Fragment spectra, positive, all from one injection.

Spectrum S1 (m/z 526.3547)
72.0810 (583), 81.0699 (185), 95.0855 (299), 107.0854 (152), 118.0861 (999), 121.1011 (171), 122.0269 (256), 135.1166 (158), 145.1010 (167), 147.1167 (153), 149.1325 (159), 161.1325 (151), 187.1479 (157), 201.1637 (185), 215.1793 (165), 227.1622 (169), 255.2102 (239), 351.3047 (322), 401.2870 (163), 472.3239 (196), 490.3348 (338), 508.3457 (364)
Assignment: Ion C29H52NO5S+, likely [M+H]+ of C29H51NO5S; structure open. Class: Steroids and steroid derivatives. Confidence 0.93. Elutes at 4.9 min.

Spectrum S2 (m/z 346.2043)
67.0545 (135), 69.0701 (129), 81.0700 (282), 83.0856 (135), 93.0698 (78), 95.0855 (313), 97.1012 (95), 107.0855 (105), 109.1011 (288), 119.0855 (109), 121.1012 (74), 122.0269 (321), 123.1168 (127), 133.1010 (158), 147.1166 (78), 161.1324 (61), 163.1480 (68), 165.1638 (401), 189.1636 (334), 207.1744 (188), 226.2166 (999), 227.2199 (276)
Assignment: Fragment formulas: 226.2166 C14H28NO+, 165.1638 C12H21+. The ion is C17H32NO4S+. Confidence 0.95. Elutes at 5.0 min.

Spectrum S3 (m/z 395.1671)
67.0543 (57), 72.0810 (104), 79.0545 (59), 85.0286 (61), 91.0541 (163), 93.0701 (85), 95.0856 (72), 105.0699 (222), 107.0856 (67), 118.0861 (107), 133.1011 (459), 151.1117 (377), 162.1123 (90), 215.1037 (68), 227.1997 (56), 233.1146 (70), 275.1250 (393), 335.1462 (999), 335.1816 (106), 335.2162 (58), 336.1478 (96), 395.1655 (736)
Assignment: Ion C18H28NaO8+, likely [M+Na]+ of C18H28O8; structure open. Class: Carboxylic acids and derivatives. Confidence 0.96. Elutes at 5.0 min.

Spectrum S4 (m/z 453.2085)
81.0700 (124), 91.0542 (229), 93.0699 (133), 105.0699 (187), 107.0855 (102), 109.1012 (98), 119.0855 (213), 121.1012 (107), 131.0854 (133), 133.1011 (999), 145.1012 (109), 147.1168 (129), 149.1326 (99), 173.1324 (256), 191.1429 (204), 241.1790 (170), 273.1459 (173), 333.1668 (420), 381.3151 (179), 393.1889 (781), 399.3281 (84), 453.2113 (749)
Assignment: Ion C21H34NaO9+, likely [M+Na]+ of C21H34O9; structure open. Confidence 0.95. Elutes at 5.0 min.

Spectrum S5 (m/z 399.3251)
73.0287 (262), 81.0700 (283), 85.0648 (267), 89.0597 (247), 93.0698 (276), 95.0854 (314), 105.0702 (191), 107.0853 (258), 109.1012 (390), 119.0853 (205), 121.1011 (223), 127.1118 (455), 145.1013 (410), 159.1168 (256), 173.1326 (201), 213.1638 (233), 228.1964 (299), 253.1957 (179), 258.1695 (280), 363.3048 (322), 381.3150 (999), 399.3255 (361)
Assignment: Main product ions: 381.3150 C27H41O+, 363.3048 C27H39+, 145.1013 C11H13+, 127.1118 C8H15O+, 109.1012 C8H13+, 95.0854 C7H11+. The ion is C27H43O2+. Class: Steroids and steroid derivatives. Confidence 1.00. Elutes at 5.0 min.

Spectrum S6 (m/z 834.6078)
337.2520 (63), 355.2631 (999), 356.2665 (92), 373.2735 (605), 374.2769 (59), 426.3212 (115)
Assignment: The ion is C48H84NO10+. Confidence 0.95. Elutes at 4.9 min.

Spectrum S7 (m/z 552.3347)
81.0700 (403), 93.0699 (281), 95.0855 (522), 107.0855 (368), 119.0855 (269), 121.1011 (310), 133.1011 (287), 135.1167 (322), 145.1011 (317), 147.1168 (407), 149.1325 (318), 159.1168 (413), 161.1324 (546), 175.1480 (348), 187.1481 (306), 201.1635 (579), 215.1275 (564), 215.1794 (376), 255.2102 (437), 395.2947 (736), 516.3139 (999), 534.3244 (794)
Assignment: Peaks explained: 534.3244 C30H48NO5S+, 516.3139 C30H46NO4S+, 395.2947 C27H39O2+, 201.1635 C15H21+. The ion is C30H50NO6S+. Class: Steroids and steroid derivatives. Confidence 0.94. Elutes at 5.1 min.

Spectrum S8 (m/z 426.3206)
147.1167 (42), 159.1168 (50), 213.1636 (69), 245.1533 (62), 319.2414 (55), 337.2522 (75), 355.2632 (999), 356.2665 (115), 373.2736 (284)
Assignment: Peaks explained: 373.2736 C24H37O3+, 355.2632 C24H35O2+. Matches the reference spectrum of cholic acid. Formula C24H40O5, ion [M+NH4]+, structure OC1CCC2(C)C(C1)CC(O)C1C2CC(O)C2(C)C(C(C)CCC(=O)O)CCC12. Elutes at 4.9 min.

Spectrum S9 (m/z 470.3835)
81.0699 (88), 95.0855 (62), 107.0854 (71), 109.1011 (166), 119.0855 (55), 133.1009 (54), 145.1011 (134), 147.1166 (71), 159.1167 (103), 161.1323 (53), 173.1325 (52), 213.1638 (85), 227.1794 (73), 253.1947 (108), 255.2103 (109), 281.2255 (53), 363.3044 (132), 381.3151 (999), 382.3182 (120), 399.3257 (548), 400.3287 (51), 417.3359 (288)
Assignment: Ion C27H52NO5+, likely [M+NH4]+ of C27H48O5; structure open. Class: Steroids and steroid derivatives. Confidence 0.99. Elutes at 5.1 min.
Ranked candidates for C27H48O5 [M+NH4]+: 5beta-Bufol, CC(CCCC(C)(O)CO)C1CCC2C3C(O)CC4CC(O)CCC4(C)C3CC(O)C12C, p=0.14; 5b-Cholestane-3a,7a,12a,24,25-pentol, CC(CCC(O)C(C)(C)O)C1CCC2C3C(O)CC4CC(O)CCC4(C)C3CC(O)C12C, p=0.08; 5b-Cholestane-3a,7a,12a,23R,25-pentol, CC(CC(O)CC(C)(C)O)C1CCC2C3C(O)CC4CC(O)CCC4(C)C3CC(O)C12C, p=0.05; 5beta-cholestane-3alpha,7alpha,12alpha,24,26-pentol, CC(CO)C(O)CCC(C)C1CCC2C3C(O)CC4CC(O)CCC4(C)C3CC(O)C12C, p=0.04; something else, p=0.69

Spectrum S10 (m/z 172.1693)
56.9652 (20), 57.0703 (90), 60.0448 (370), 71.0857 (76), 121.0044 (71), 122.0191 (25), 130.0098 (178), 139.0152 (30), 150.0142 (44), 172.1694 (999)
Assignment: Ion C10H22NO+, likely [M+H]+ of C10H21NO; structure open. Confidence 0.99. Elutes at 4.9 min.
Ranked candidates for C10H21NO [M+H]+: N-octylacetamide, CCCCCCCCNC(C)=O, p=0.18; N-(6-methylheptyl)acetamide, CC(=O)NCCCCCC(C)C, p=0.04; CCC(C)CCCCNC(C)=O (in silico), p=0.03; something else, p=0.75

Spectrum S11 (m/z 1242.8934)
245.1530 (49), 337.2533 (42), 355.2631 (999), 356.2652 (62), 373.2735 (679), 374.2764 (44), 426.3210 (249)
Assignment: Unassigned. Elutes at 4.9 min.

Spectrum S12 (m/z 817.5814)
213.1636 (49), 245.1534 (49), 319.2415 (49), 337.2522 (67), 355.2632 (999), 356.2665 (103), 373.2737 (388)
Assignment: The ion is C48H81O10+. Confidence 1.00. Elutes at 4.9 min.
Ranked candidates for C24H40O5 [2M+H]+: Muricholic acid, CC(CCC(=O)O)C1CCC2C3C(O)C(O)C4CC(O)CCC4(C)C3CCC12C, p=0.30; something else, p=0.70

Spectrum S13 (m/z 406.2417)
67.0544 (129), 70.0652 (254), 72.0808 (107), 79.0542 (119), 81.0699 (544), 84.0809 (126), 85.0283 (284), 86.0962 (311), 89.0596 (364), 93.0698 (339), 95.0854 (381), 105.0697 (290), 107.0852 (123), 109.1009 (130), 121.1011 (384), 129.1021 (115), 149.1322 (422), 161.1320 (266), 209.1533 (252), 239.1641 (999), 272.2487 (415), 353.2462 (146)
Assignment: The ion is C19H36NO8+. Confidence 1.00. Elutes at 4.9 min.

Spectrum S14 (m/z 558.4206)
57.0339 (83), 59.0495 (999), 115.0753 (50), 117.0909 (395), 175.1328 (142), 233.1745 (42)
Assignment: Fragments: 233.1745 C12H25O4+, 175.1328 C9H19O3+, 117.0909 C6H13O2+, 115.0753 C6H11O2+, 59.0495 C3H7O+, 57.0339 C3H5O+. C27H56O10, seen as [M+NH4]+; assigned to PPG (9), CC(O)COC(C)COC(C)COC(C)COC(C)COC(C)COC(C)COC(C)COC(C)CO. Class: Organooxygen compounds. Confidence 0.97. Elutes at 4.9 min.
Ranked candidates for C27H56O10 [M+NH4]+: PPG (9), CC(O)COC(C)COC(C)COC(C)COC(C)COC(C)COC(C)COC(C)COC(C)CO, p=0.97; something else, p=0.03

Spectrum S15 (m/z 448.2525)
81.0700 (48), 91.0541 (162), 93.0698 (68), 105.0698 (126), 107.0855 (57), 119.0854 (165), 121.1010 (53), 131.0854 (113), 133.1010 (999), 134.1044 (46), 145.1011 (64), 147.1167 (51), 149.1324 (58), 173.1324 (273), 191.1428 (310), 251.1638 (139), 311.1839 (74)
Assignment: Fragments: 191.1428 C13H19O+, 173.1324 C13H17+, 119.0854 C9H11+. Ion C21H38NO9+, likely [M+NH4]+ of C21H34O9; structure open. Confidence 0.97. Elutes at 5.0 min.

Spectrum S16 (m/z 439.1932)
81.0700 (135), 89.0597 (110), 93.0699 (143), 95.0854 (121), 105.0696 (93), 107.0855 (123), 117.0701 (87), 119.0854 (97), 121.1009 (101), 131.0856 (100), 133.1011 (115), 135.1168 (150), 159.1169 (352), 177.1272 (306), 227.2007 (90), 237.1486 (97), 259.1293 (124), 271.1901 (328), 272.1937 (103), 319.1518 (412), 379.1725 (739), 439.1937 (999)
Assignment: Peaks explained: 379.1725 C18H28NaO7+, 319.1518 C16H24NaO5+, 271.1901 C15H27O4+, 159.1169 C12H15+. Ion C20H32NaO9+, likely [M+Na]+ of C20H32O9; structure open. Class: Carboxylic acids and derivatives. Confidence 0.95. Elutes at 5.0 min.

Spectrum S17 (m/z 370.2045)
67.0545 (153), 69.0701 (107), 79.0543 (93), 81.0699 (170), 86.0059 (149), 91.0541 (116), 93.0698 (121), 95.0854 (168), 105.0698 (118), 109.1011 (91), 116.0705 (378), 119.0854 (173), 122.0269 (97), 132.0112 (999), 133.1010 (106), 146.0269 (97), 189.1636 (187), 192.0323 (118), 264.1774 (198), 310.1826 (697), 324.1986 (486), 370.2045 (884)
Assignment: Ion C19H32NO4S+, likely [M+H]+ of C19H31NO4S; structure open. Class: Carboxylic acids and derivatives. Confidence 0.88. Elutes at 5.0 min.

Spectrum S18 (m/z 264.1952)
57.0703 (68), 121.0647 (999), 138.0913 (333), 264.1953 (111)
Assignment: C16H25NO2, [M+H]+, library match (level 2). SMILES CCCCCCCC(=O)NCCc1ccc(O)cc1. Elutes at 5.0 min.

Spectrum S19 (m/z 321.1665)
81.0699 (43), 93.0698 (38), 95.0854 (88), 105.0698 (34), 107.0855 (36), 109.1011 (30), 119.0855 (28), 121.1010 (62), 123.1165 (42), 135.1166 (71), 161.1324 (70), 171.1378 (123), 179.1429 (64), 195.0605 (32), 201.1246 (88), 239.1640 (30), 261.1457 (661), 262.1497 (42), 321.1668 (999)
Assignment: Ion C16H26NaO5+, likely [M+Na]+ of C16H26O5; structure open. Confidence 0.93. Elutes at 5.0 min.

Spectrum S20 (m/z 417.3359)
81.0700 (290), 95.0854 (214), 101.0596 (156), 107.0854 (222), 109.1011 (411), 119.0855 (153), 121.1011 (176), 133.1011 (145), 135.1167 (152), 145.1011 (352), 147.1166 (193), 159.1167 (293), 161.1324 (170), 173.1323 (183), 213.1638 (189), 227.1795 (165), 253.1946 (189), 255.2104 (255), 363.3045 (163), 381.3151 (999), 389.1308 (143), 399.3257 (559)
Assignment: Peaks explained: 399.3257 C27H43O2+, 381.3151 C27H41O+, 145.1011 C11H13+, 109.1011 C8H13+. The ion is C27H45O3+. Class: Steroids and steroid derivatives. Confidence 1.00. Elutes at 5.1 min.

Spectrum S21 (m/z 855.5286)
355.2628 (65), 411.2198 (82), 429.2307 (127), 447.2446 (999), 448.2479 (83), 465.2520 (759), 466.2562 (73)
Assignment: No confident match or formula. Elutes at 4.9 min.

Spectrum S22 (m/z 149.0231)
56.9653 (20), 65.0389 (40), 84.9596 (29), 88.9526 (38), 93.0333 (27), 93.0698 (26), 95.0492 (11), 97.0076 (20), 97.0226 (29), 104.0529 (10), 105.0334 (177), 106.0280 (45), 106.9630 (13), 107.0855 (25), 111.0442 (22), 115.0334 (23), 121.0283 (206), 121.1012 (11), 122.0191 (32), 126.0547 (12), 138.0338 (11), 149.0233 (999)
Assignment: The ion is C8H5O3+. Confidence 0.99. Elutes at 4.9 min.

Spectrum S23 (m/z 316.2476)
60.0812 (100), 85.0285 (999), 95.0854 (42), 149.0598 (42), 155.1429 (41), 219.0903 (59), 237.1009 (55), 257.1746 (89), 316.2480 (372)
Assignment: Level 3: CAR 10:0 | C17H33NO4 | [M+H]+. Elutes at 5.0 min.

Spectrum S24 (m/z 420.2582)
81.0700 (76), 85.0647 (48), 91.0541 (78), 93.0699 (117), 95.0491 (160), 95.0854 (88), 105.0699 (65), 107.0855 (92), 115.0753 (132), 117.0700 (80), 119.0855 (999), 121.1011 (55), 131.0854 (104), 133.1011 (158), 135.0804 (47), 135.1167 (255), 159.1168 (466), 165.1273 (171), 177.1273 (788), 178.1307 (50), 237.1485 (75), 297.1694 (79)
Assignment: Fragment formulas: 177.1273 C12H17O+, 165.1273 C11H17O+, 159.1168 C12H15+, 135.1167 C10H15+, 119.0855 C9H11+, 95.0491 C6H7O+. Ion C20H38NO8+, likely [M+NH4]+ of C20H34O8; structure open. Confidence 0.96. Elutes at 5.0 min.

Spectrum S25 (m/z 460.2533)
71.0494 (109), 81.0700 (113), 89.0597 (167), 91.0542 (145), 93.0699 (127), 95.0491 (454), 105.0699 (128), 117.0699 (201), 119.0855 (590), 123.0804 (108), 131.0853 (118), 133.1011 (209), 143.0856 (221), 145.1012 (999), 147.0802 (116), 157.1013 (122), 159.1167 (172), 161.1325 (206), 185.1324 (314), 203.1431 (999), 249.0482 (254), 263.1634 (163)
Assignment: The ion is C22H38NO9+. Confidence 0.96. Elutes at 5.1 min.

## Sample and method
Species: Homo sapiens
Instrument: Q Exactive
Study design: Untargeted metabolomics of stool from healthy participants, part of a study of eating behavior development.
Extract: ethanol-water (9:1)
Clinical group: healthy
Material: stool
Method: C18 RP-UHPLC, Q Exactive, positive mode
Project: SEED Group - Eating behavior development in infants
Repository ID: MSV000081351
